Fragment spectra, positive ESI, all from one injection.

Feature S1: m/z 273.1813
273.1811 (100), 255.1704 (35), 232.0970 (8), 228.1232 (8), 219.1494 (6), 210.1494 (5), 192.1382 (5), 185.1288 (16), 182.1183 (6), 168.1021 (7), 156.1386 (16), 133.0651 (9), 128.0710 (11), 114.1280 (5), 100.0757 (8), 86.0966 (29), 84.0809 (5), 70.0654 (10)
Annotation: Likely formula C13H24N2O4 ([M+H]+, ion C13H25N2O4+). Eluted at 143 s.
Peak assignments: 70.0654 C4H8N+; 84.0809 C5H10N+; 86.0966 C5H12N+; 100.0757 C5H10NO+; 114.1280 C7H16N+; 128.0710 C6H10NO2+; 133.0651 C9H9O+; 156.1386 C9H18NO+; 168.1021 C9H14NO2+; 182.1183 C10H16NO2+; 185.1288 C9H17N2O2+; 192.1382 C12H18NO+; 210.1494 C12H20NO2+; 219.1494 C13H19N2O+; 228.1232 C11H18NO4+; 255.1704 C13H23N2O3+; 273.1811 C13H25N2O4+ (precursor)

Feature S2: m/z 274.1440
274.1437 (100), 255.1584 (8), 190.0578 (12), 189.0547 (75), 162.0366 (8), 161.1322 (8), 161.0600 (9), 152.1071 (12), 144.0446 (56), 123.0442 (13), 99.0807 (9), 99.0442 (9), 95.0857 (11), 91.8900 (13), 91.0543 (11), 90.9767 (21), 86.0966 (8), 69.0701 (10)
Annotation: The ion is C16H20NO3+. Eluted at 221 s.
Peak assignments: 69.0701 C5H9+; 86.0966 C5H12N+; 91.0543 C7H7+; 95.0857 C7H11+; 99.0442 C5H7O2+; 99.0807 C6H11O+; 123.0442 C7H7O2+; 144.0446 C9H6NO+; 152.1071 C9H14NO+; 161.0600 C10H9O2+; 161.1322 C12H17+; 189.0547 C11H9O3+; 274.1437 C16H20NO3+ (precursor)

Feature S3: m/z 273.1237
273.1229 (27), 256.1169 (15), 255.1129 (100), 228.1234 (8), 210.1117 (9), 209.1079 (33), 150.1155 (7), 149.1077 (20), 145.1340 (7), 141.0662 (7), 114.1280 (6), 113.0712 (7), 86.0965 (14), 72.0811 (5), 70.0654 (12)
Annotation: Likely formula C15H16N2O3 ([M+H]+, ion C15H17N2O3+). Eluted at 146 s.
Peak assignments: 70.0654 C4H8N+; 72.0811 C4H10N+; 86.0965 C5H12N+; 113.0712 C5H9N2O+; 141.0662 C6H9N2O2+; 149.1077 C9H13N2+; 209.1079 C14H13N2+; 255.1129 C15H15N2O2+; 273.1229 C15H17N2O3+ (precursor)

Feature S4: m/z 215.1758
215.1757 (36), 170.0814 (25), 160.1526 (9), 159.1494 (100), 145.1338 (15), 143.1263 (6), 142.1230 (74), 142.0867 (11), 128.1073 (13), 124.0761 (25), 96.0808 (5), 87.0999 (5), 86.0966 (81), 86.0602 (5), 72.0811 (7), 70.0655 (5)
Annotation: The ion is C11H23N2O2+. Eluted at 132 s.
Peak assignments: 70.0655 C4H8N+; 72.0811 C4H10N+; 86.0602 C4H8NO+; 86.0966 C5H12N+; 96.0808 C6H10N+; 128.1073 C7H14NO+; 142.0867 C7H12NO2+; 142.1230 C8H16NO+; 145.1338 C7H17N2O+; 159.1494 C8H19N2O+; 215.1757 C11H23N2O2+ (precursor)

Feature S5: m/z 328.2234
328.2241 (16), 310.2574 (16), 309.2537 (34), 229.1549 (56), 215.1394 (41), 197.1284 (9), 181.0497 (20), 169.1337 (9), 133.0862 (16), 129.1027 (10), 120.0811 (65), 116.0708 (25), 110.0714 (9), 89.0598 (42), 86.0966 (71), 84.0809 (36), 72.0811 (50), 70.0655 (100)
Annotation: Likely formula C16H29N3O4 ([M+H]+, ion C16H30N3O4+). Eluted at 134 s.
Peak assignments: 70.0655 C4H8N+; 72.0811 C4H10N+; 84.0809 C5H10N+; 86.0966 C5H12N+; 110.0714 C5H8N3+; 116.0708 C5H10NO2+; 120.0811 C8H10N+; 129.1027 C6H13N2O+; 169.1337 C9H17N2O+; 197.1284 C10H17N2O2+; 215.1394 C10H19N2O3+; 229.1549 C11H21N2O3+; 328.2241 C16H30N3O4+ (precursor)

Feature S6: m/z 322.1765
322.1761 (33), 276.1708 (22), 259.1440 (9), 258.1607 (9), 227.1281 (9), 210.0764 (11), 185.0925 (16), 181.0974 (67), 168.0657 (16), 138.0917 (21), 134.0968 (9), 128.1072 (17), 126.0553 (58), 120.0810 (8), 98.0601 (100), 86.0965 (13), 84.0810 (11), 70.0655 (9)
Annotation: The ion is C16H24N3O4+. Eluted at 142 s.
Peak assignments: 70.0655 C4H8N+; 84.0810 C5H10N+; 86.0965 C5H12N+; 98.0601 C5H8NO+; 120.0810 C8H10N+; 126.0553 C6H8NO2+; 128.1072 C7H14NO+; 134.0968 C9H12N+; 138.0917 C8H12NO+; 168.0657 C8H10NO3+; 181.0974 C9H13N2O2+; 185.0925 C8H13N2O3+; 210.0764 C10H12NO4+; 227.1281 C12H19O4+; 258.1607 C15H20N3O+; 259.1440 C15H19N2O2+; 276.1708 C15H22N3O2+; 322.1761 C16H24N3O4+ (precursor)

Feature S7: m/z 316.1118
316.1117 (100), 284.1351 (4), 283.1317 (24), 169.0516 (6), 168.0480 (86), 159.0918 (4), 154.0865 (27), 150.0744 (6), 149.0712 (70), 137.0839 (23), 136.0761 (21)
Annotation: Neutral formula C16H17N3O2S ([M+H]+); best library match Omeprazole 4-desmethylthioether, SMILES COc1ccc2[nH]c(SCc3[nH]cc(C)c(=O)c3C)nc2c1. Stereochemistry is not determined. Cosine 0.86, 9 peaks. Eluted at 162 s.
Peak assignments: 136.0761 C8H10NO+ (*Cc1[nH]cc(C)c(=O)c1C); 137.0839 C8H11NO+•; 149.0712 C8H9N2O+ (*c1nc2cc(OC)ccc2[nH]1); 168.0480 C8H10NOS+ (*SCc1[nH]cc(C)c(=O)c1C); 283.1317 C16H17N3O2+•; 316.1117 C16H18N3O2S+ (precursor)

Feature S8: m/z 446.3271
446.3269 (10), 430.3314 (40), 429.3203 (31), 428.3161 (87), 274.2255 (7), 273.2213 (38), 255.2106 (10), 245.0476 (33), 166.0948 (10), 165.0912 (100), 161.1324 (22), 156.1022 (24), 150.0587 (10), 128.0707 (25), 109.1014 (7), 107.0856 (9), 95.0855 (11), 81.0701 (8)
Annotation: The ion is C27H44NO4+. Eluted at 214 s.
Peak assignments: 81.0701 C6H9+; 95.0855 C7H11+; 107.0856 C8H11+; 109.1014 C8H13+; 128.0707 C6H10NO2+; 156.1022 C8H14NO2+; 161.1324 C12H17+; 165.0912 C10H13O2+; 255.2106 C19H27+; 273.2213 C19H29O+; 428.3161 C27H42NO3+; 446.3269 C27H44NO4+ (precursor)

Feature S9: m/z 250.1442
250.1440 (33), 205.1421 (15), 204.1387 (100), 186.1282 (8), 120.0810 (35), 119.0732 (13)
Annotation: The ion is C14H20NO3+. Class: Carboxylic acids and derivatives. Eluted at 132 s.
Peak assignments: 119.0732 C8H9N+•; 120.0810 C8H10N+; 186.1282 C13H16N+; 204.1387 C13H18NO+; 250.1440 C14H20NO3+ (precursor)

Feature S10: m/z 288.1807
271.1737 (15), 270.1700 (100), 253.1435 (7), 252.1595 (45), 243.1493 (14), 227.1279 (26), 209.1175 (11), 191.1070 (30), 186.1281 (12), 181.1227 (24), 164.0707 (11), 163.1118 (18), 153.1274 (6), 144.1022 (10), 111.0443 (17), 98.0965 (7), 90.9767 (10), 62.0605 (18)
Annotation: Likely formula C14H25NO5 ([M+H]+, ion C14H26NO5+). Eluted at 174 s.
Candidates for C14H25NO5 [M+H]+, with the chance of each: O=C(O)CCCCCCCC(=O)CCC(=O)NCCO: 31%; none of these: 69%
Peak assignments: 62.0605 C2H8NO+; 98.0965 C6H12N+; 111.0443 C6H7O2+; 144.1022 C7H14NO2+; 153.1274 C10H17O+; 163.1118 C11H15O+; 181.1227 C11H17O2+; 186.1281 C13H16N+; 191.1070 C12H15O2+; 209.1175 C12H17O3+; 227.1279 C12H19O4+; 252.1595 C14H22NO3+; 253.1435 C14H21O4+; 270.1700 C14H24NO4+

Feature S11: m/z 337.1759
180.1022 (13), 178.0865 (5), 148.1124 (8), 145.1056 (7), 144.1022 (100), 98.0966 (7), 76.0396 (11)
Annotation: Likely formula C17H24N2O5 ([M+H]+, ion C17H25N2O5+). Class: Carboxylic acids and derivatives. Eluted at 154 s.
Candidates for C17H24N2O5 [M+H]+, with the chance of each: CCC(C)C(NCC(=O)O)C(=O)NC(Cc1ccccc1)C(=O)O (in silico): 16%; none of these: 84%
Peak assignments: 76.0396 C2H6NO2+; 98.0966 C6H12N+; 144.1022 C7H14NO2+; 148.1124 C10H14N+; 178.0865 C10H12NO2+; 180.1022 C10H14NO2+

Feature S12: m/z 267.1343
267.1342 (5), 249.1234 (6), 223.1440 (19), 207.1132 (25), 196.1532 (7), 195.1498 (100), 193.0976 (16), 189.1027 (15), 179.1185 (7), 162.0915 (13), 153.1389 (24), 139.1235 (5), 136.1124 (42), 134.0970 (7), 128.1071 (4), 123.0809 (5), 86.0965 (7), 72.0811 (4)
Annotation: Likely formula C13H18N2O4 ([M+H]+, ion C13H19N2O4+). Eluted at 185 s.
Candidates for C13H18N2O4 [M+H]+, with the chance of each: CC(=O)NCCCCCn1c(C=O)ccc1C(=O)O (in silico): 13%; CC(=O)NCCCCC1=C(C(=O)O)N2C(=O)CC2C1: 4%; CC(=O)NCCCCCn1cccc1C(=O)C(=O)O (in silico): 3%; none of these: 80%
Peak assignments: 72.0811 C4H10N+; 86.0965 C5H12N+; 123.0809 C8H11O+; 128.1071 C7H14NO+; 134.0970 C9H12N+; 136.1124 C9H14N+; 139.1235 C8H15N2+; 153.1389 C9H17N2+; 162.0915 C10H12NO+; 179.1185 C10H15N2O+; 189.1027 C11H13N2O+; 193.0976 C10H13N2O2+; 195.1498 C11H19N2O+; 207.1132 C11H15N2O2+; 223.1440 C12H19N2O2+; 249.1234 C13H17N2O3+; 267.1342 C13H19N2O4+ (precursor)

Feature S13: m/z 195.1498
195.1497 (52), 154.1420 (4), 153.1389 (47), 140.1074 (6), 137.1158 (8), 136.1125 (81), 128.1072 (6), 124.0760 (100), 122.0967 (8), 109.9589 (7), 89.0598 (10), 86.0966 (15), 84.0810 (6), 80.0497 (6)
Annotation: The ion is C11H19N2O+. Eluted at 184 s.
Peak assignments: 80.0497 C5H6N+; 84.0810 C5H10N+; 86.0966 C5H12N+; 122.0967 C8H12N+; 124.0760 C7H10NO+; 128.1072 C7H14NO+; 136.1125 C9H14N+; 140.1074 C8H14NO+; 153.1389 C9H17N2+; 195.1497 C11H19N2O+ (precursor)

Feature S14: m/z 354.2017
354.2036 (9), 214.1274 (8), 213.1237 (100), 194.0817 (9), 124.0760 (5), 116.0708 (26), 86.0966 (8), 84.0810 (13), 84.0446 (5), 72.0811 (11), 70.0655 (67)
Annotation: Likely formula C17H27N3O5 ([M+H]+, ion C17H28N3O5+). Eluted at 133 s.
Candidates for C17H27N3O5 [M+H]+, with the chance of each: CC(=O)NC(C(=O)N1CCCC1C(=O)N1CCCC1C(=O)O)C(C)C (in silico): 17%; CCCC(NC(C)=O)C(=O)N1CCCC1C(=O)N1CCCC1C(=O)O (in silico): 3%; none of these: 80%
Peak assignments: 70.0655 C4H8N+; 72.0811 C4H10N+; 84.0446 C4H6NO+; 84.0810 C5H10N+; 86.0966 C5H12N+; 116.0708 C5H10NO2+; 124.0760 C7H10NO+; 194.0817 C10H12NO3+; 213.1237 C10H17N2O3+; 354.2036 C17H28N3O5+ (precursor)

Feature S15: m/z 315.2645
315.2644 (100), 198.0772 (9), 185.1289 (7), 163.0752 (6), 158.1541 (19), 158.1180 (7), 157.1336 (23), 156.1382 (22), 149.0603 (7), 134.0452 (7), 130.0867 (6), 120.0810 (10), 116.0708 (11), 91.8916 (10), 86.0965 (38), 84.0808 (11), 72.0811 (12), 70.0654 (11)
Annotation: Likely formula C17H34N2O3 ([M+H]+, ion C17H35N2O3+). Eluted at 153 s.
Peak assignments: 70.0654 C4H8N+; 72.0811 C4H10N+; 84.0808 C5H10N+; 86.0965 C5H12N+; 116.0708 C5H10NO2+; 120.0810 C8H10N+; 130.0867 C6H12NO2+; 149.0603 C9H9O2+; 156.1382 C9H18NO+; 157.1336 C8H17N2O+; 158.1180 C8H16NO2+; 158.1541 C9H20NO+; 163.0752 C10H11O2+; 185.1289 C9H17N2O2+; 315.2644 C17H35N2O3+ (precursor)

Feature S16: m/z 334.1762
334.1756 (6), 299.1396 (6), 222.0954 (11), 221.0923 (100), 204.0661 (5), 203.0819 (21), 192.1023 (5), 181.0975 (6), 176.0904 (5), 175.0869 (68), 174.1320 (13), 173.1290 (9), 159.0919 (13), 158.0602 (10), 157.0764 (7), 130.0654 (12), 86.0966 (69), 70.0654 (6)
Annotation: Likely formula C17H23N3O4 ([M+H]+, ion C17H24N3O4+). Eluted at 157 s.
Candidates for C17H23N3O4 [M+H]+, with the chance of each: CC(C)CC(N)C(=O)NC(CC1C(=O)Nc2ccccc21)C(=O)O (in silico): 11%; none of these: 89%
Peak assignments: 70.0654 C4H8N+; 86.0966 C5H12N+; 130.0654 C9H8N+; 157.0764 C10H9N2+; 158.0602 C10H8NO+; 159.0919 C10H11N2+; 173.1290 C8H17N2O2+; 175.0869 C10H11N2O+; 181.0975 C9H13N2O2+; 192.1023 C11H14NO2+; 203.0819 C11H11N2O2+; 204.0661 C11H10NO3+; 221.0923 C11H13N2O3+; 299.1396 C17H19N2O3+; 334.1756 C17H24N3O4+ (precursor)

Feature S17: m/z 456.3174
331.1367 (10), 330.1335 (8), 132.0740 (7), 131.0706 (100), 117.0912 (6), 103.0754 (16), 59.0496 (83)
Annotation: Likely formula C21H42O9 ([M+NH4]+, ion C21H46NO9+). Eluted at 226 s.
Candidates for C21H42O9 [M+NH4]+, with the chance of each: CC(O)COC(C)COC(C)COC(C)COC(C)COC(C)COC(C)C(=O)O (in silico): 12%; none of these: 88%
Peak assignments: 59.0496 C3H7O+; 103.0754 C5H11O2+; 117.0912 C6H13O2+; 131.0706 C6H11O3+

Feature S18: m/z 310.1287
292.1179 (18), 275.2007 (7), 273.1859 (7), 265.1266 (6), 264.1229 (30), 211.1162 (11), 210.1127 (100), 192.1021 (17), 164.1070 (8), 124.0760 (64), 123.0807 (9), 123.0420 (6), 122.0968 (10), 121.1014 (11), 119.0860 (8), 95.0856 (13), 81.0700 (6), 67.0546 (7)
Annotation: Likely formula C15H19NO6 ([M+H]+, ion C15H20NO6+). Eluted at 219 s.
Peak assignments: 67.0546 C5H7+; 81.0700 C6H9+; 95.0856 C7H11+; 119.0860 C9H11+; 121.1014 C9H13+; 122.0968 C8H12N+; 123.0807 C8H11O+; 124.0760 C7H10NO+; 164.1070 C10H14NO+; 192.1021 C11H14NO2+; 210.1127 C11H16NO3+; 264.1229 C14H18NO4+; 292.1179 C15H18NO5+

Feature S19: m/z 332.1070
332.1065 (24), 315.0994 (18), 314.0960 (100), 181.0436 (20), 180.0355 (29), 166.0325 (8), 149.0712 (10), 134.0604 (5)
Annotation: Likely formula C16H17N3O3S ([M+H]+, ion C16H18N3O3S+). Class: Benzimidazoles. Eluted at 145 s.
Candidates for C16H17N3O3S [M+H]+, with the chance of each: COc1ccc2nc(SCc3[nH]cc(C)c(=O)c3CO)[nH]c2c1 (in silico): 16%; COc1ccc2nc(S(=O)Cc3[nH]cc(C)c(=O)c3C)[nH]c2c1: 5%; none of these: 79%
Peak assignments: 134.0604 C8H8NO+; 149.0712 C8H9N2O+; 166.0325 C8H8NOS+; 180.0355 C8H8N2OS+•; 181.0436 C8H9N2OS+; 314.0960 C16H16N3O2S+; 332.1065 C16H18N3O3S+ (precursor)

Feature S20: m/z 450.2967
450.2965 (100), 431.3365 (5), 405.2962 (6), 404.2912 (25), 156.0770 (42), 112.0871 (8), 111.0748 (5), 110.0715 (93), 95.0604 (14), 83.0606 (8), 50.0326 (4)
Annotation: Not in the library, but it fragments like FA 18:2 amide of histidine offset by +31.9898 = +O2. That gives C24H39N3O5 ([M+H]+). Reads as two more oxygens. Treat the relationship as a lead only. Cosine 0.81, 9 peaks. Eluted at 207 s.
Peak assignments: 83.0606 C4H7N2+; 95.0604 C5H7N2+; 110.0715 C5H8N3+; 112.0871 C5H10N3+; 156.0770 C6H10N3O2+; 404.2912 C23H38N3O3+; 450.2965 C24H40N3O5+ (precursor)

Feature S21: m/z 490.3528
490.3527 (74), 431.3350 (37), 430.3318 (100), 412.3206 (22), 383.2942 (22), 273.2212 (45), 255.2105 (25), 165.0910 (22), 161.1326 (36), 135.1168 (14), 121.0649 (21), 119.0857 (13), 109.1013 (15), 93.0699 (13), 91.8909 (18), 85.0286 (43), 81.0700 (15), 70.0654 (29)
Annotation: The ion is C29H48NO5+. Class: Steroids and steroid derivatives. Eluted at 226 s.
Peak assignments: 70.0654 C4H8N+; 81.0700 C6H9+; 85.0286 C4H5O2+; 93.0699 C7H9+; 109.1013 C8H13+; 119.0857 C9H11+; 121.0649 C8H9O+; 135.1168 C10H15+; 161.1326 C12H17+; 165.0910 C10H13O2+; 255.2105 C19H27+; 273.2212 C19H29O+; 383.2942 C26H39O2+; 412.3206 C27H42NO2+; 430.3318 C27H44NO3+; 490.3527 C29H48NO5+ (precursor)

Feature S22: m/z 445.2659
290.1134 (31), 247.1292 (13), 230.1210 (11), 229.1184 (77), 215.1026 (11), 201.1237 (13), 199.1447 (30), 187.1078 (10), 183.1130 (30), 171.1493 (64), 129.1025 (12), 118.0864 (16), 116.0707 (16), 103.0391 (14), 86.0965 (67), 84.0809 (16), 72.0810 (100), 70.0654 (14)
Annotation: Likely formula C20H36N4O7 ([M+H]+, ion C20H37N4O7+). Class: Polypeptides. Eluted at 156 s.
Candidates for C20H36N4O7 [M+H]+, with the chance of each: CC(C)C(N)C(=O)NC(C(=O)NC(CCC(=O)O)C(=O)NC(C(=O)O)C(C)C)C(C)C (in silico): 19%; none of these: 81%
Peak assignments: 70.0654 C4H8N+; 72.0810 C4H10N+; 84.0809 C5H10N+; 86.0965 C5H12N+; 103.0391 C4H7O3+; 116.0707 C5H10NO2+; 118.0864 C5H12NO2+; 129.1025 C6H13N2O+; 171.1493 C9H19N2O+; 183.1130 C9H15N2O2+; 187.1078 C8H15N2O3+; 199.1447 C10H19N2O2+; 201.1237 C9H17N2O3+; 215.1026 C9H15N2O4+; 229.1184 C10H17N2O4+; 247.1292 C10H19N2O5+

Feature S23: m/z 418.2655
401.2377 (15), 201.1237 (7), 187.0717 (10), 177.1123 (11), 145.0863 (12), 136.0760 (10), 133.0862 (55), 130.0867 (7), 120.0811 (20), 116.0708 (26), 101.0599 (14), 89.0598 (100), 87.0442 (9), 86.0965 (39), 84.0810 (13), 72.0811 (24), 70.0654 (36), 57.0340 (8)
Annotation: The ion is C17H40NO10+. Eluted at 139 s.
Peak assignments: 57.0340 C3H5O+; 87.0442 C4H7O2+; 89.0598 C4H9O2+; 101.0599 C5H9O2+; 133.0862 C6H13O3+; 145.0863 C7H13O3+; 177.1123 C8H17O4+; 401.2377 C17H37O10+

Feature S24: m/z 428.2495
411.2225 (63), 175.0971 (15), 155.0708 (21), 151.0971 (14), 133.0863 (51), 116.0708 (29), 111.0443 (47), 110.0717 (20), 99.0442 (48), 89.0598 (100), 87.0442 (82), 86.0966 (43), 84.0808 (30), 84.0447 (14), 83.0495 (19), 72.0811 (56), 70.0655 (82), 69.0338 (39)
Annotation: The ion is C18H38NO10+. Eluted at 143 s.
Peak assignments: 69.0338 C4H5O+; 83.0495 C5H7O+; 87.0442 C4H7O2+; 89.0598 C4H9O2+; 99.0442 C5H7O2+; 111.0443 C6H7O2+; 133.0863 C6H13O3+; 151.0971 C6H15O4+; 155.0708 C8H11O3+; 175.0971 C8H15O4+; 411.2225 C18H35O10+

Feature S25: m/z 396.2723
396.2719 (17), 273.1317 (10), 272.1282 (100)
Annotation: Not annotated. Eluted at 222 s.

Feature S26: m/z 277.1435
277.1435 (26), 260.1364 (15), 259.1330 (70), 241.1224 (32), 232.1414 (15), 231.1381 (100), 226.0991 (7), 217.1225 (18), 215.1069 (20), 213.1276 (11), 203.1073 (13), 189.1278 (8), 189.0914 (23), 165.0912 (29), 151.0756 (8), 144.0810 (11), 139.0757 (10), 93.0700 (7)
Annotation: Likely formula C16H20O4 ([M+H]+, ion C16H21O4+). Eluted at 224 s.
Candidates, with the chance of each: CC1=C(C)C(=O)C(CCC2(C)CCC(=O)O2)=C(C)C1=O as [M+H]+: 21%; CC(=CCC1=C(C)C(=O)C(C)=C(C)C1=O)CCC(=O)O as [M+H]+: 16%; Tocopheronic acid, CC1=C(C)C(=O)C(CCC(C)(O)CCC(=O)O)=C(C)C1=O as [M+H-H2O]+: 7%; none of these: 56%
Peak assignments: 93.0700 C7H9+; 139.0757 C8H11O2+; 151.0756 C9H11O2+; 165.0912 C10H13O2+; 189.0914 C12H13O2+; 189.1278 C13H17O+; 203.1073 C13H15O2+; 213.1276 C15H17O+; 215.1069 C14H15O2+; 217.1225 C14H17O2+; 231.1381 C15H19O2+; 241.1224 C16H17O2+; 259.1330 C16H19O3+; 277.1435 C16H21O4+ (precursor)

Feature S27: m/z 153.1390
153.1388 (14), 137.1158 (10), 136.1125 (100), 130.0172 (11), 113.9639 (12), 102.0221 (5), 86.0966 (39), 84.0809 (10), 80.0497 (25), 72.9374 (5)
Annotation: The ion is C9H17N2+. Eluted at 131 s.
Peak assignments: 80.0497 C5H6N+; 84.0809 C5H10N+; 86.0966 C5H12N+; 136.1125 C9H14N+; 153.1388 C9H17N2+ (precursor)

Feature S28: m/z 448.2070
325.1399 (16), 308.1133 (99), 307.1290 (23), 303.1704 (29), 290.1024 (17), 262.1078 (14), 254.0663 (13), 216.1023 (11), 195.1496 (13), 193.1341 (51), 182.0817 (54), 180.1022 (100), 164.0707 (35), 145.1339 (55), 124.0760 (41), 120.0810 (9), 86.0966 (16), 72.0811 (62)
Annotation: The ion is C22H30N3O7+. Eluted at 181 s.
Peak assignments: 72.0811 C4H10N+; 86.0966 C5H12N+; 120.0810 C8H10N+; 124.0760 C7H10NO+; 145.1339 C7H17N2O+; 164.0707 C9H10NO2+; 180.1022 C10H14NO2+; 182.0817 C9H12NO3+; 193.1341 C11H17N2O+; 195.1496 C11H19N2O+; 216.1023 C13H14NO2+; 254.0663 C11H12NO6+; 262.1078 C14H16NO4+; 290.1024 C15H16NO5+; 303.1704 C17H23N2O3+; 307.1290 C15H19N2O5+; 308.1133 C15H18NO6+; 325.1399 C15H21N2O6+

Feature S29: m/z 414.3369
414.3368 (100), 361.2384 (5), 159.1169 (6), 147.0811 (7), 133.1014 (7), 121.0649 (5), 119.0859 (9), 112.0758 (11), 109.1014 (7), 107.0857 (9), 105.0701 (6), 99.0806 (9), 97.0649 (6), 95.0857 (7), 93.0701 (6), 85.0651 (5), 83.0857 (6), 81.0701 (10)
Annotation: Ion formula probably C27H44NO2+. Eluted at 220 s.
Peak assignments: 81.0701 C6H9+; 83.0857 C6H11+; 85.0651 C5H9O+; 93.0701 C7H9+; 95.0857 C7H11+; 97.0649 C6H9O+; 99.0806 C6H11O+; 105.0701 C8H9+; 107.0857 C8H11+; 109.1014 C8H13+; 112.0758 C6H10NO+; 119.0859 C9H11+; 121.0649 C8H9O+; 133.1014 C10H13+; 147.0811 C10H11O+; 159.1169 C12H15+; 414.3368 C27H44NO2+ (precursor)

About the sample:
Source: Homo sapiens
MS platform: Q Exactive
Preparation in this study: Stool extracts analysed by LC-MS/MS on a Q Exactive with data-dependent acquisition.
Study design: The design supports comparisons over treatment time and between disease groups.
Time: week 2
Material: feces
Clinical group: Crohn's disease
Dataset: Untargeted Metabolomics Samples UCSD
